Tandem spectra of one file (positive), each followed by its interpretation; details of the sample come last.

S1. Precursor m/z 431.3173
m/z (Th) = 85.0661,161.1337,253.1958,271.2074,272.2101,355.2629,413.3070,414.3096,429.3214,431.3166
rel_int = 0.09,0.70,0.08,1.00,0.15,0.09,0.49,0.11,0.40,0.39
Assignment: C27H43O4+; most likely C27H42O4 as [M+H]+. No structure assigned. Likely class: Steroids and steroid derivatives. Retention time: 293 s.
Peak formulas, by exact mass: 85.0661 C5H9O+ | 161.1337 C12H17+ | 253.1958 C19H25+ | 271.2074 C19H27O+ | 355.2629 C24H35O2+ (C3H8O2 lost) | 413.3070 C27H41O3+ (H2O lost) | 431.3166 precursor
Candidates for C27H42O4 [M+H]+, with the chance of each: CC1C2C(CC3C4CCC5CC(O)CCC5(C)C4C=CC32C)OC12CCC(C)(O)CO2, p=7% | 1beta-Hydroxycrabbogenin, C=C1CCC2(OC1)OC1CC3C4CCC5CC(O)CC(O)C5(C)C4CCC3(C)C1C2C, p=6% | something else, p=87%

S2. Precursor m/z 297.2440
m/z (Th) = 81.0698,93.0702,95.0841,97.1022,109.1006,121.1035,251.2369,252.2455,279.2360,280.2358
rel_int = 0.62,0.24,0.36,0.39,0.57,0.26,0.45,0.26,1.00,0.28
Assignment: The ion is C18H33O3+. Retention time: 293 s.
Peak formulas, by exact mass: 81.0698 C6H9+ | 93.0702 C7H9+ | 97.1022 C7H13+ | 109.1006 C8H13+ | 251.2369 C17H31O+ (CH2O2 lost) | 279.2360 C18H31O2+ (H2O lost)

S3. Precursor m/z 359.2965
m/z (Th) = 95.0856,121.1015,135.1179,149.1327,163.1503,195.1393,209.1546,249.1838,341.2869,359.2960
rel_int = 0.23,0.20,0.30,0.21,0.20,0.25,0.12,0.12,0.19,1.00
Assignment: Level 2: Lithocholic acid | C24H40O3 | [M+H-H2O]+ | CC(CCC(=O)O)C1CCC2C3CCC4CC(O)CCC4(C)C3CCC12C. Class: Steroids and steroid derivatives. Retention time: 295 s.
Peak formulas, by exact mass: 95.0856 C7H11+ | 121.1015 C9H13+ | 135.1179 C10H15+ | 149.1327 C11H17+ | 163.1503 C12H19+ | 195.1393 C12H19O2+ | 209.1546 C13H21O2+ | 341.2869 C24H37O+ (H2O lost) | 359.2960 precursor

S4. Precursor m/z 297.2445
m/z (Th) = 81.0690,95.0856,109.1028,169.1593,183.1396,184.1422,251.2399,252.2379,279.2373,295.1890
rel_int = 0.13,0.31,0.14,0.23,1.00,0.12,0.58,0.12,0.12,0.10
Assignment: The ion is C18H33O3+. Retention time: 295 s.
Peak formulas, by exact mass: 81.0690 C6H9+ | 95.0856 C7H11+ | 109.1028 C8H13+ | 169.1593 C11H21O+ | 183.1396 C11H19O2+ | 251.2399 C17H31O+ (CH2O2 lost)

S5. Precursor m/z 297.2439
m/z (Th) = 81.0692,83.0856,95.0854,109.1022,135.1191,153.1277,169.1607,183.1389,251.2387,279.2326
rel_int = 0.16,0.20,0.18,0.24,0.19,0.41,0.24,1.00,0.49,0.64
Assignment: The ion is C18H33O3+. Retention time: 296 s.
Peak formulas, by exact mass: 81.0692 C6H9+ | 83.0856 C6H11+ | 95.0854 C7H11+ | 109.1022 C8H13+ | 153.1277 C10H17O+ | 169.1607 C11H21O+ | 183.1389 C11H19O2+ | 251.2387 C17H31O+ (CH2O2 lost) | 279.2326 C18H31O2+ (H2O lost)

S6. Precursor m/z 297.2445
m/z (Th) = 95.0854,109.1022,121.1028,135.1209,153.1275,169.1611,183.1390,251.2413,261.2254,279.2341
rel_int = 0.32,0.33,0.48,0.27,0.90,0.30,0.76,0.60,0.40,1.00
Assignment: The ion is C18H33O3+. Retention time: 297 s.
Peak formulas, by exact mass: 95.0854 C7H11+ | 109.1022 C8H13+ | 121.1028 C9H13+ | 153.1275 C10H17O+ | 169.1611 C11H21O+ | 183.1390 C11H19O2+ | 279.2341 C18H31O2+ (H2O lost)

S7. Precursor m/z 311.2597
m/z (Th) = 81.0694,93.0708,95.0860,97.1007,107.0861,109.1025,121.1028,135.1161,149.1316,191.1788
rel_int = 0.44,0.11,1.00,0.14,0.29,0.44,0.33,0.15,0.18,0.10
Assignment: The ion is C19H35O3+. Likely class: Fatty Acyls. Retention time: 298 s.
Peak formulas, by exact mass: 81.0694 C6H9+ | 93.0708 C7H9+ | 95.0860 C7H11+ | 97.1007 C7H13+ | 107.0861 C8H11+ | 109.1025 C8H13+ | 121.1028 C9H13+ | 191.1788 C14H23+

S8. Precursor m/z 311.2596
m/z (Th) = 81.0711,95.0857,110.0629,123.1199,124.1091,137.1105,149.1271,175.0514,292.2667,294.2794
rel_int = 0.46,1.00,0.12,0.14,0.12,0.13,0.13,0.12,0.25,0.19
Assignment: The ion is C19H35O3+. Retention time: 300 s.
Peak formulas, by exact mass: 81.0711 C6H9+ | 95.0857 C7H11+

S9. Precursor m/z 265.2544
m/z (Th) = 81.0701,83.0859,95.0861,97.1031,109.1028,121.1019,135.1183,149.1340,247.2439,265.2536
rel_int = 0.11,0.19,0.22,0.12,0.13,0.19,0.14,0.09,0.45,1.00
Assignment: The ion is C18H33O+. Retention time: 302 s.
Peak formulas, by exact mass: 81.0701 C6H9+ | 83.0859 C6H11+ | 95.0861 C7H11+ | 97.1031 C7H13+ | 109.1028 C8H13+ | 121.1019 C9H13+ | 135.1183 C10H15+ | 149.1340 C11H17+ | 247.2439 C18H31+ (H2O lost) | 265.2536 precursor

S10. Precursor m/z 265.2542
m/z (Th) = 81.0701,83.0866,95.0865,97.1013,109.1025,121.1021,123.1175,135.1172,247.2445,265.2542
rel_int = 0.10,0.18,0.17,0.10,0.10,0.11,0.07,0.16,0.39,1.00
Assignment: The ion is C18H33O+. Likely class: Fatty Acyls. Retention time: 304 s.
Peak formulas, by exact mass: 81.0701 C6H9+ | 83.0866 C6H11+ | 95.0865 C7H11+ | 97.1013 C7H13+ | 109.1025 C8H13+ | 121.1021 C9H13+ | 123.1175 C9H15+ | 135.1172 C10H15+ | 247.2445 C18H31+ (H2O lost) | 265.2542 precursor

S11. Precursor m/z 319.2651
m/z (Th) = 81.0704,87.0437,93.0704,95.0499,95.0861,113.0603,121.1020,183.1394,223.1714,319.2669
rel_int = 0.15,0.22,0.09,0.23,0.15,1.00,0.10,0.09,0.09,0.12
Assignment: The ion is C21H35O2+. Retention time: 304 s.
Peak formulas, by exact mass: 81.0704 C6H9+ | 87.0437 C4H7O2+ | 93.0704 C7H9+ | 95.0499 C6H7O+ | 95.0861 C7H11+ | 113.0603 C6H9O2+ | 121.1020 C9H13+ | 183.1394 C11H19O2+ | 223.1714 C14H23O2+ (C7H12 lost) | 319.2669 precursor

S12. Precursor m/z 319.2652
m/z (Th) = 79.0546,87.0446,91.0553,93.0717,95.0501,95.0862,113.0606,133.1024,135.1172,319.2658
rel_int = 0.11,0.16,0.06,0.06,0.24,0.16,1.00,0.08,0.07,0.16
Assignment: The ion is C21H35O2+. Retention time: 305 s.
Peak formulas, by exact mass: 79.0546 C6H7+ | 87.0446 C4H7O2+ | 91.0553 C7H7+ | 93.0717 C7H9+ | 95.0501 C6H7O+ | 95.0862 C7H11+ | 113.0606 C6H9O2+ | 133.1024 C10H13+ | 135.1172 C10H15+ | 319.2658 precursor

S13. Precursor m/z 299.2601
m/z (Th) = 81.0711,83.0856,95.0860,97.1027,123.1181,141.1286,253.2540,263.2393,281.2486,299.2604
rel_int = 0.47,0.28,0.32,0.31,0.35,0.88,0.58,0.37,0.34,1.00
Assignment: The ion is C18H35O3+. Retention time: 312 s.
Peak formulas, by exact mass: 81.0711 C6H9+ | 83.0856 C6H11+ | 95.0860 C7H11+ | 97.1027 C7H13+ | 123.1181 C9H15+ | 141.1286 C9H17O+ | 253.2540 C17H33O+ (CH2O2 lost) | 263.2393 C18H31O+ (2 H2O lost) | 281.2486 C18H33O2+ (H2O lost) | 299.2604 precursor

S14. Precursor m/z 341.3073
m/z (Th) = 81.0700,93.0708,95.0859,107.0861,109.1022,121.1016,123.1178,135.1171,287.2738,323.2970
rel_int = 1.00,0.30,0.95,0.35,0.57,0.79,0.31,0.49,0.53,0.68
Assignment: C21H41O3+; most likely C21H40O3 as [M+H]+. No structure assigned. Retention time: 312 s.
Peak formulas, by exact mass: 81.0700 C6H9+ | 93.0708 C7H9+ | 95.0859 C7H11+ | 107.0861 C8H11+ | 109.1022 C8H13+ | 121.1016 C9H13+ | 123.1178 C9H15+ | 135.1171 C10H15+ | 287.2738 C21H35+ (3 H2O lost) | 323.2970 C21H39O2+ (H2O lost)
Candidates for C21H40O3 [M+H]+, with the chance of each: henicosa-12,15-diene-1,2,4-triol, CCCCCC=CCC=CCCCCCCCC(O)CC(O)CO, p=27% | henicosa-12,15-diene-1,2,3-triol, CCCCCC=CCC=CCCCCCCCCC(O)C(O)CO, p=5% | something else, p=68%

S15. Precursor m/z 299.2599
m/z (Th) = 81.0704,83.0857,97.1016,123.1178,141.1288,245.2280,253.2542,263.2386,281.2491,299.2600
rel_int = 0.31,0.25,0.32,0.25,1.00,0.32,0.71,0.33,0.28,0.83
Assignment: The ion is C18H35O3+. Likely class: Fatty Acyls. Retention time: 312 s.
Peak formulas, by exact mass: 81.0704 C6H9+ | 83.0857 C6H11+ | 97.1016 C7H13+ | 123.1178 C9H15+ | 141.1288 C9H17O+ | 245.2280 C18H29+ (3 H2O lost) | 253.2542 C17H33O+ (CH2O2 lost) | 263.2386 C18H31O+ (2 H2O lost) | 281.2491 C18H33O2+ (H2O lost) | 299.2600 precursor

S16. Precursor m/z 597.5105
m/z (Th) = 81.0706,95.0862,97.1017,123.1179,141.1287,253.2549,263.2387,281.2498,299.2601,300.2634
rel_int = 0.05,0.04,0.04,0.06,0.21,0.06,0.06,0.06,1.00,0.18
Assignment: The ion is C36H69O6+. Retention time: 313 s.
Peak formulas, by exact mass: 81.0706 C6H9+ | 95.0862 C7H11+ | 97.1017 C7H13+ | 123.1179 C9H15+ | 141.1287 C9H17O+ | 253.2549 C17H33O+ | 263.2387 C18H31O+ | 281.2498 C18H33O2+ | 299.2601 C18H35O3+

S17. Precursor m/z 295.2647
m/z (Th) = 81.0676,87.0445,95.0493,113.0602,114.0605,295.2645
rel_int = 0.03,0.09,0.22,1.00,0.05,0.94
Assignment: The ion is C19H35O2+. Retention time: 322 s.
Peak formulas, by exact mass: 87.0445 C4H7O2+ | 95.0493 C6H7O+ | 113.0602 C6H9O2+ | 295.2645 precursor

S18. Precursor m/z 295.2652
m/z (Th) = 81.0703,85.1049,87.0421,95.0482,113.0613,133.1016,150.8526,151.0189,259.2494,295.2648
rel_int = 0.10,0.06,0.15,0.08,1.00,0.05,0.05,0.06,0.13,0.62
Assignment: The ion is C19H35O2+. Retention time: 324 s.
Peak formulas, by exact mass: 81.0703 C6H9+ | 95.0482 C6H7O+ | 113.0613 C6H9O2+ | 133.1016 C10H13+ | 295.2648 precursor
Candidates for C19H34O2 [M+H]+, with the chance of each: tridecyl (2E,4E)-hexa-2,4-dienoate, CC=CC=CC(=O)OCCCCCCCCCCCCC, p=13% | something else, p=87%

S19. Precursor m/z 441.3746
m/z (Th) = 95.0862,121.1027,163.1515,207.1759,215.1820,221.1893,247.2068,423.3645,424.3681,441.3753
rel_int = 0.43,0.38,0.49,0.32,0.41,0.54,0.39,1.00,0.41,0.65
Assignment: The ion is C30H49O2+. Retention time: 326 s.
Peak formulas, by exact mass: 95.0862 C7H11+ | 121.1027 C9H13+ | 207.1759 C14H23O+ | 215.1820 C16H23+ | 221.1893 C15H25O+ | 247.2068 C17H27O+ | 423.3645 C30H47O+ (H2O lost) | 441.3753 precursor

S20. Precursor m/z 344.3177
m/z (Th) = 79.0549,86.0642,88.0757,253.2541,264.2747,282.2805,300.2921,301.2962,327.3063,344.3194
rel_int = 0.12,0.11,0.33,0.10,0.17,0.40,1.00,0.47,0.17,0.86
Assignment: The ion is C20H42NO3+. Retention time: 329 s.
Peak formulas, by exact mass: 79.0549 C6H7+ | 88.0757 C4H10NO+ | 253.2541 C17H33O+ (C3H9NO2 lost) | 282.2805 C18H36NO+ (C2H6O2 lost) | 300.2921 C18H38NO2+ (C2H4O lost) | 344.3194 precursor
Candidates for C20H41NO3 [M+H]+, with the chance of each: 4-(hydroxymethyl)-2-methyl-6-tetradecyl-1,3-oxazinan-5-ol, CCCCCCCCCCCCCCC1OC(C)NC(CO)C1O, p=10% | something else, p=90%

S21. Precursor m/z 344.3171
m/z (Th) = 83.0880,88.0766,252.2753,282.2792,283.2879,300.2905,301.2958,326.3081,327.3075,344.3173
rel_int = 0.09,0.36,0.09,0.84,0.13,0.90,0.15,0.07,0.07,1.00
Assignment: C20H42NO3+; most likely C20H41NO3 as [M+H]+. No structure assigned. Retention time: 331 s.
Peak formulas, by exact mass: 88.0766 C4H10NO+ | 282.2792 C18H36NO+ (C2H6O2 lost) | 300.2905 C18H38NO2+ (C2H4O lost) | 326.3081 C20H40NO2+ (H2O lost) | 344.3173 precursor
Candidates for C20H41NO3 [M+H]+, with the chance of each: 4-(hydroxymethyl)-2-methyl-6-tetradecyl-1,3-oxazinan-5-ol, CCCCCCCCCCCCCCC1OC(C)NC(CO)C1O, p=10% | something else, p=90%

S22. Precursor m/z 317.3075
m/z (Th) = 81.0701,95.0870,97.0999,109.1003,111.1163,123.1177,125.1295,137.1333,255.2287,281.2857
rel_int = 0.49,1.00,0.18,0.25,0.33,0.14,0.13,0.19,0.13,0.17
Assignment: C19H41O3+; most likely C19H40O3 as [M+H]+. No structure assigned. Likely class: Fatty Acyls. Retention time: 333 s.
Peak formulas, by exact mass: 81.0701 C6H9+ | 95.0870 C7H11+ | 111.1163 C8H15+ | 123.1177 C9H15+ | 137.1333 C10H17+ | 281.2857 C19H37O+ (2 H2O lost)

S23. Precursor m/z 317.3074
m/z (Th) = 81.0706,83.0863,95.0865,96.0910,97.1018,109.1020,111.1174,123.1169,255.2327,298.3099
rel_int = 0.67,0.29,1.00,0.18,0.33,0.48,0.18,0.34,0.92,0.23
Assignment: C19H41O3+; most likely C19H40O3 as [M+H]+. No structure assigned. Likely class: Fatty Acyls. Retention time: 335 s.
Peak formulas, by exact mass: 81.0706 C6H9+ | 83.0863 C6H11+ | 95.0865 C7H11+ | 97.1018 C7H13+ | 109.1020 C8H13+ | 111.1174 C8H15+ | 123.1169 C9H15+ | 255.2327 C16H31O2+ (C3H10O lost)

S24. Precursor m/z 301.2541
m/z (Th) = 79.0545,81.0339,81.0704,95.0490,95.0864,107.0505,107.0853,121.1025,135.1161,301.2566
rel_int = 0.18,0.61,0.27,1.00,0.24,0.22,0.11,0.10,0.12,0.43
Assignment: The ion is C21H33O+. Retention time: 338 s.
Peak formulas, by exact mass: 79.0545 C6H7+ | 81.0339 C5H5O+ | 81.0704 C6H9+ | 95.0490 C6H7O+ | 95.0864 C7H11+ | 107.0505 C7H7O+ | 107.0853 C8H11+ | 121.1025 C9H13+ | 301.2566 precursor

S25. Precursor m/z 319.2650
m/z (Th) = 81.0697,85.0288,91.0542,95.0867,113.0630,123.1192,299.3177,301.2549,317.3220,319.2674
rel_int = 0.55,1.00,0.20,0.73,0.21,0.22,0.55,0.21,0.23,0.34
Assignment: The ion is C21H35O2+. Retention time: 347 s.
Peak formulas, by exact mass: 81.0697 C6H9+ | 85.0288 C4H5O2+ | 91.0542 C7H7+ | 95.0867 C7H11+ | 301.2549 C21H33O+ (H2O lost) | 319.2674 precursor

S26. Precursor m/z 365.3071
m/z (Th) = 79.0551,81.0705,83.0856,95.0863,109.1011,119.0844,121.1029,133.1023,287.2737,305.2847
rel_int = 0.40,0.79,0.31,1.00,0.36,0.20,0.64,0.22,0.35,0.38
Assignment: The ion is C23H41O3+. Retention time: 351 s.
Peak formulas, by exact mass: 79.0551 C6H7+ | 81.0705 C6H9+ | 83.0856 C6H11+ | 95.0863 C7H11+ | 109.1011 C8H13+ | 121.1029 C9H13+ | 133.1023 C10H13+ | 287.2737 C21H35+ (C2H6O3 lost) | 305.2847 C21H37O+ (C2H4O2 lost)

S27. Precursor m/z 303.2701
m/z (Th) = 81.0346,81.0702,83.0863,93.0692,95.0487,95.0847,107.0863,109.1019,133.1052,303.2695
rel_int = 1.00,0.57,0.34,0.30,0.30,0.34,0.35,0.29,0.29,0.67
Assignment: The ion is C21H35O+. Retention time: 353 s.
Peak formulas, by exact mass: 81.0346 C5H5O+ | 81.0702 C6H9+ | 83.0863 C6H11+ | 93.0692 C7H9+ | 95.0487 C6H7O+ | 95.0847 C7H11+ | 107.0863 C8H11+ | 109.1019 C8H13+ | 303.2695 precursor
Candidates for C21H34O [M+H]+, with the chance of each: 2-[(8Z,11Z)-heptadeca-8,11-dienyl]furan, CCCCCC=CCC=CCCCCCCCc1ccco1, p=11% | something else, p=89%

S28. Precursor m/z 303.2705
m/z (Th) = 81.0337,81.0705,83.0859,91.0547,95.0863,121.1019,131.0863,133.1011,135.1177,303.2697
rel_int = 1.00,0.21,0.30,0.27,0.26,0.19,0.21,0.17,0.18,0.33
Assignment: The ion is C21H35O+. Retention time: 354 s.
Peak formulas, by exact mass: 81.0337 C5H5O+ | 81.0705 C6H9+ | 83.0859 C6H11+ | 91.0547 C7H7+ | 95.0863 C7H11+ | 121.1019 C9H13+ | 131.0863 C10H11+ | 133.1011 C10H13+ | 135.1177 C10H15+ | 303.2697 precursor
Candidates for C21H34O [M+H]+, with the chance of each: 2-[(8Z,11Z)-heptadeca-8,11-dienyl]furan, CCCCCC=CCC=CCCCCCCCc1ccco1, p=11% | something else, p=89%

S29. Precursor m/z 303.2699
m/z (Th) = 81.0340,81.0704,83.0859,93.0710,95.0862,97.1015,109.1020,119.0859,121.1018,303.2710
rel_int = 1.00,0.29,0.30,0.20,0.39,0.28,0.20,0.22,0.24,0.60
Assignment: The ion is C21H35O+. Retention time: 355 s.
Peak formulas, by exact mass: 81.0340 C5H5O+ | 81.0704 C6H9+ | 83.0859 C6H11+ | 93.0710 C7H9+ | 95.0862 C7H11+ | 97.1015 C7H13+ | 109.1020 C8H13+ | 119.0859 C9H11+ | 121.1018 C9H13+ | 303.2710 precursor
Candidates for C21H34O [M+H]+, with the chance of each: 2-[(8Z,11Z)-heptadeca-8,11-dienyl]furan, CCCCCC=CCC=CCCCCCCCc1ccco1, p=11% | something else, p=89%

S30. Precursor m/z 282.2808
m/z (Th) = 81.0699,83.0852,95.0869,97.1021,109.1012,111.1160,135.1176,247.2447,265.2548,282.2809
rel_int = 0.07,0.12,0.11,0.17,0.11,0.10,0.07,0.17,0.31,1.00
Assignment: The ion is C18H36NO+. Likely class: Fatty Acyls. Retention time: 359 s.
Peak formulas, by exact mass: 81.0699 C6H9+ | 83.0852 C6H11+ | 95.0869 C7H11+ | 97.1021 C7H13+ | 109.1012 C8H13+ | 111.1160 C8H15+ | 135.1176 C10H15+ | 247.2447 C18H31+ (H2O + NH3 lost) | 265.2548 C18H33O+ (NH3 lost) | 282.2809 precursor

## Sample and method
Source: Homo sapiens
MS platform: maXis
Material: feces (swab extract)
Extract: 90% ethanol
Project: AMG 500 09202016
Tags: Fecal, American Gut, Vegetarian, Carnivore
